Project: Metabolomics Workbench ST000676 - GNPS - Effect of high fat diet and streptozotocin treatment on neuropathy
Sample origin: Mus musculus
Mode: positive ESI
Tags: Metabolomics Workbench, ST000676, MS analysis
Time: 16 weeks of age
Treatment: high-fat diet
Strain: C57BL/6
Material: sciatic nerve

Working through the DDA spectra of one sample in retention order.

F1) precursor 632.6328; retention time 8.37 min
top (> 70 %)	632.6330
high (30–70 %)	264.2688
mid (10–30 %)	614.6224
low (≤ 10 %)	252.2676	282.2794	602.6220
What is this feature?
Composition C42H82NO2+; not identified further. Likely class: Sphingolipids. Confidence 1.00.
Peak assignments: 614.6224 = C42H80NO+ (loss of H2O); 602.6220 = C41H80NO+ (loss of CH2O); 282.2794 = C18H36NO+; 264.2688 = C18H34N+; 252.2676 = C17H34N+

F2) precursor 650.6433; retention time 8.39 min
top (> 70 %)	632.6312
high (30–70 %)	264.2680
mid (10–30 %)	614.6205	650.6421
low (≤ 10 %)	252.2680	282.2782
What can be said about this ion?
Level 3: Cer 18:1;O2/24:0 | C42H83NO3 | [M+H]+. Double-bond positions are not determined.
Peak assignments: 650.6421 = precursor; 632.6312 = C42H82NO2+ (loss of H2O); 614.6205 = C42H80NO+ (loss of 2 H2O); 282.2782 = C18H36NO+; 264.2680 = C18H34N+; 252.2680 = C17H34N+

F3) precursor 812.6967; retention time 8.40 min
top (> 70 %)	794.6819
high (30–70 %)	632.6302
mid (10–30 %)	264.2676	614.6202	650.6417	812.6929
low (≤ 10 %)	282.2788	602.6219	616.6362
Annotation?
Composition C48H94NO8+; not identified further. Likely class: Sphingolipids. Confidence 1.00.
Peak assignments: 812.6929 = precursor; 794.6819 = C48H92NO7+ (loss of H2O); 650.6417 = C42H84NO3+; 632.6302 = C42H82NO2+; 616.6362 = C42H82NO+; 614.6202 = C42H80NO+; 602.6219 = C41H80NO+; 282.2788 = C18H36NO+; 264.2676 = C18H34N+

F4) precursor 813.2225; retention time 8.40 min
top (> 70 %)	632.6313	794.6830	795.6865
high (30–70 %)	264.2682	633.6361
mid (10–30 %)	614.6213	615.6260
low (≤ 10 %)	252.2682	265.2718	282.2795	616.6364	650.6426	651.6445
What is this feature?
No annotation.

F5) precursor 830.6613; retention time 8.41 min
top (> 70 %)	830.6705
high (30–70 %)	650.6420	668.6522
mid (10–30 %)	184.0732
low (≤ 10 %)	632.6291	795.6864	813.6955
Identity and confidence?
Unknown.

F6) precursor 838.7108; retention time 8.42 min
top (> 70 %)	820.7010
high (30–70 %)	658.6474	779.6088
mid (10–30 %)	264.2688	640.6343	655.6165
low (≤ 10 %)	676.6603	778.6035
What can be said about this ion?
Ion C50H96NO8+, likely [M+H]+ of C50H95NO8; structure open. Confidence 0.97.
Peak assignments: 820.7010 = C50H94NO7+ (loss of H2O); 676.6603 = C44H86NO3+; 658.6474 = C44H84NO2+; 264.2688 = C18H34N+

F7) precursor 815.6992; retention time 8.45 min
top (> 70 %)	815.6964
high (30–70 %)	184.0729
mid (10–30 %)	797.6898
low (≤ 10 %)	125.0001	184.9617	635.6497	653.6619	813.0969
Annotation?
[M+H]+ of SM 42:1;O2, C47H95N2O6P (rule-based lipid annotation).
Peak assignments: 815.6964 = precursor; 797.6898 = C47H94N2O5P+ (loss of H2O); 653.6619 = C46H85O+; 635.6497 = C46H83+; 184.0729 = C5H15NO4P+; 125.0001 = C2H6O4P+

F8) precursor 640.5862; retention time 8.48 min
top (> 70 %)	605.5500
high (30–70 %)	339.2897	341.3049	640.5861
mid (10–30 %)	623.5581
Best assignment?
Lipid: DG 18:0_18:1 (C39H74O5, [M+NH4]+).
Peak assignments: 640.5861 = precursor; 623.5581 = C39H75O5+ (loss of NH3); 605.5500 = C39H73O4+ (loss of H2O + NH3); 341.3049 = C21H41O3+; 339.2897 = C21H39O3+

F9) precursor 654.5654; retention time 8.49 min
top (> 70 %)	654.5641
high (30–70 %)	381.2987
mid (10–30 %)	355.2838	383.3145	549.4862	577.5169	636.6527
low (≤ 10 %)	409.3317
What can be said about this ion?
Ion C39H76NO6+, likely [M+NH4]+ of C39H72O6; structure open. Confidence 0.97.
Peak assignments: 654.5641 = precursor; 577.5169 = C37H69O4+ (loss of C2H7NO2); 549.4862 = C35H65O4+; 409.3317 = C25H45O4+; 383.3145 = C23H43O4+; 381.2987 = C23H41O4+; 355.2838 = C21H39O4+

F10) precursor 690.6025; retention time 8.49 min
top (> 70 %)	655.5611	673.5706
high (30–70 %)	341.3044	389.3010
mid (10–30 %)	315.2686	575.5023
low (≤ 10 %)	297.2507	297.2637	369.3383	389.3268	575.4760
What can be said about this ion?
Head-group and chain ions give diacylglycerol: DG 18:0_22:4, C43H76O5, [M+NH4]+.
Peak assignments: 655.5611 = C43H75O4+ (loss of H2O + NH3); 575.5023 = C37H67O4+; 389.3268 = C22H45O5+; 341.3044 = C21H41O3+; 315.2686 = C22H35O+

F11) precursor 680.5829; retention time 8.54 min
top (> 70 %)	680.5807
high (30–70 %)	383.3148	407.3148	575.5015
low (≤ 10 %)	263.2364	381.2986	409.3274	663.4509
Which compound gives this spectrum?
Ion C41H78NO6+, likely [M+NH4]+ of C41H74O6; structure open. Likely class: Glycerolipids. Confidence 1.00.
Peak assignments: 680.5807 = precursor; 575.5015 = C37H67O4+; 407.3148 = C25H43O4+; 383.3148 = C23H43O4+; 381.2986 = C23H41O4+; 263.2364 = C18H31O+

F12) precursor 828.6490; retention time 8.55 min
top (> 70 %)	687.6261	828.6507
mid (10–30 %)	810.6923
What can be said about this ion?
Fragments are those of a phosphatidylethanolamine. Mass fits PE 42:2, C47H90NO8P, as [M+H]+.
Peak assignments: 828.6507 = precursor; 687.6261 = C45H83O4+

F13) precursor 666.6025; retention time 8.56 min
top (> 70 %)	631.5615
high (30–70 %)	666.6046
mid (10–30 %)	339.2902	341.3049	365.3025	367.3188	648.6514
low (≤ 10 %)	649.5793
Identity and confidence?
Ion C41H80NO5+, likely [M+NH4]+ of C41H76O5; structure open. Confidence 0.99.
Peak assignments: 666.6046 = precursor; 649.5793 = C41H77O5+ (loss of NH3); 631.5615 = C41H75O4+ (loss of H2O + NH3); 367.3188 = C23H43O3+; 365.3025 = C23H41O3+; 341.3049 = C21H41O3+; 339.2902 = C21H39O3+

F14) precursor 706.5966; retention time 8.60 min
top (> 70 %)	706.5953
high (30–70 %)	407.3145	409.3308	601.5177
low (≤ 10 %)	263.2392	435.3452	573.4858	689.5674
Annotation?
triacylglycerol; TG 40:3; C43H76O6; [M+NH4]+.
Peak assignments: 706.5953 = precursor; 689.5674 = C43H77O6+ (loss of NH3); 601.5177 = C39H69O4+; 573.4858 = C37H65O4+; 435.3452 = C27H47O4+; 409.3308 = C25H45O4+; 407.3145 = C25H43O4+

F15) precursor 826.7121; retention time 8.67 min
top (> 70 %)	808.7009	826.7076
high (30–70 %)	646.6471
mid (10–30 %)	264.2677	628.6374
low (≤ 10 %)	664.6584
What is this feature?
Ion C49H96NO8+, likely [M+H]+ of C49H95NO8; structure open. Likely class: Sphingolipids. Confidence 0.99.
Peak assignments: 826.7076 = precursor; 808.7009 = C49H94NO7+ (loss of H2O); 664.6584 = C43H86NO3+; 646.6471 = C43H84NO2+; 628.6374 = C43H82NO+; 264.2677 = C18H34N+

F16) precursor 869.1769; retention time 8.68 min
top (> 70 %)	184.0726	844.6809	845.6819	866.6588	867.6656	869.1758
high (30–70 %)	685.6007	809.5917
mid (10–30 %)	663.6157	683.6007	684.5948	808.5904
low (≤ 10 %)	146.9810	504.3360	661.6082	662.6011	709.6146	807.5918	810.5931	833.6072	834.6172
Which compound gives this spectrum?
Not annotated.

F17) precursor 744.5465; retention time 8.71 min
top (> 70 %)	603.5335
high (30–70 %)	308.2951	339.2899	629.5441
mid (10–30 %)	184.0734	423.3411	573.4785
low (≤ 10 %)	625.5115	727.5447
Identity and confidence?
Composition C41H79NO8P+; not identified further. Confidence 0.96.
Peak assignments: 625.5115 = C34H74O7P+; 603.5335 = C39H71O4+; 339.2899 = C21H39O3+; 308.2951 = C20H38NO+; 184.0734 = C5H15NO4P+

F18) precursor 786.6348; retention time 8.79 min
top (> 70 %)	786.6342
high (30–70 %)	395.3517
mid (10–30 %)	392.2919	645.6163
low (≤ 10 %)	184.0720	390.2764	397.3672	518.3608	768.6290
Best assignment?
Ion C45H89NO7P+, likely [M+H]+ of C45H88NO7P; structure open. Likely class: Glycerophospholipids. Confidence 1.00.
Peak assignments: 786.6342 = precursor; 768.6290 = C45H87NO6P+ (loss of H2O); 645.6163 = C43H81O3+; 518.3608 = C27H53NO6P+; 397.3672 = C25H49O3+; 395.3517 = C25H47O3+; 184.0720 = C5H15NO4P+

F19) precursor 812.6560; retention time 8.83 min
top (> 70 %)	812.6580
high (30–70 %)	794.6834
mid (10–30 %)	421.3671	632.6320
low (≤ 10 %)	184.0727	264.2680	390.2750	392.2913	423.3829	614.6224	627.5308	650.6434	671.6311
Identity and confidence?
No confident match or formula.

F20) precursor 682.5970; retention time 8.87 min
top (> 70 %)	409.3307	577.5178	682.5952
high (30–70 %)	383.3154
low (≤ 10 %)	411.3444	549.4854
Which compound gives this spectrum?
Level 3: TG 38:1 | C41H76O6 | [M+NH4]+.
Peak assignments: 682.5952 = precursor; 577.5178 = C37H69O4+; 549.4854 = C35H65O4+; 411.3444 = C25H47O4+; 409.3307 = C25H45O4+; 383.3154 = C23H43O4+

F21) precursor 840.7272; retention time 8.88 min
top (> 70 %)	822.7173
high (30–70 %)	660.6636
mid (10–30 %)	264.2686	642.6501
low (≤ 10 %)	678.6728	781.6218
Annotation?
Ion C50H98NO8+, likely [M+H]+ of C50H97NO8; structure open. Likely class: Sphingolipids. Confidence 0.99.
Peak assignments: 822.7173 = C50H96NO7+ (loss of H2O); 678.6728 = C44H88NO3+; 660.6636 = C44H86NO2+; 642.6501 = C44H84NO+; 264.2686 = C18H34N+

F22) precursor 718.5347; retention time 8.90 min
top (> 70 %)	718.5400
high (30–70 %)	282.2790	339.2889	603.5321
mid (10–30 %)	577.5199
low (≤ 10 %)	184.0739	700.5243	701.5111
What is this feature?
Composition C39H77NO8P+; not identified further. Likely class: Glycerophospholipids. Confidence 0.97.
Peak assignments: 718.5400 = precursor; 701.5111 = C39H74O8P+ (loss of NH3); 700.5243 = C39H75NO7P+ (loss of H2O); 577.5199 = C37H69O4+; 339.2889 = C21H39O3+; 282.2790 = C18H36NO+; 184.0739 = C5H15NO4P+

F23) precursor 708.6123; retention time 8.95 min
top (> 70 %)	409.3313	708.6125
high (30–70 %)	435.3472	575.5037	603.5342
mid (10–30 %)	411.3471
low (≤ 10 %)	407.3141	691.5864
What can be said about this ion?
triacylglycerol; TG 40:2; C43H78O6; [M+NH4]+.
Peak assignments: 708.6125 = precursor; 691.5864 = C43H79O6+ (loss of NH3); 603.5342 = C39H71O4+; 575.5037 = C37H67O4+; 435.3472 = C27H47O4+; 411.3471 = C25H47O4+; 409.3313 = C25H45O4+; 407.3141 = C25H43O4+

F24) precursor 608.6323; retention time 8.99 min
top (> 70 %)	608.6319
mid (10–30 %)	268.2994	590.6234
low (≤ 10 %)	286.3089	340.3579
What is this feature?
Ion C40H82NO2+, likely [M+H]+ of C40H81NO2; structure open. Likely class: Fatty Acyls. Confidence 1.00.
Peak assignments: 608.6319 = precursor; 590.6234 = C40H80NO+ (loss of H2O); 340.3579 = C22H46NO+; 286.3089 = C18H40NO+; 268.2994 = C18H38N+
Chance of each structure for C40H81NO2 [M+H]+: N-[(2S,3R)-3-hydroxyoctadecan-2-yl]docosanamide, CCCCCCCCCCCCCCCCCCCCCC(=O)NC(C)C(O)CCCCCCCCCCCCCCC, p=0.30; CCCCCCCCCCCCCCCCCCCCCC(=O)NC(CO)CCCCCCCCCCCCCCCC (in silico), p=0.05; other, p=0.65

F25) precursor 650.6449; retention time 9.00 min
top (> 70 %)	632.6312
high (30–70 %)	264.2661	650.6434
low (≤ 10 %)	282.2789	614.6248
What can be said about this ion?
Fragments are those of a ceramide. Mass fits Cer 18:1;O2/24:0, C42H83NO3, as [M+H]+.
Peak assignments: 650.6434 = precursor; 632.6312 = C42H82NO2+ (loss of H2O); 614.6248 = C42H80NO+ (loss of 2 H2O); 282.2789 = C18H36NO+
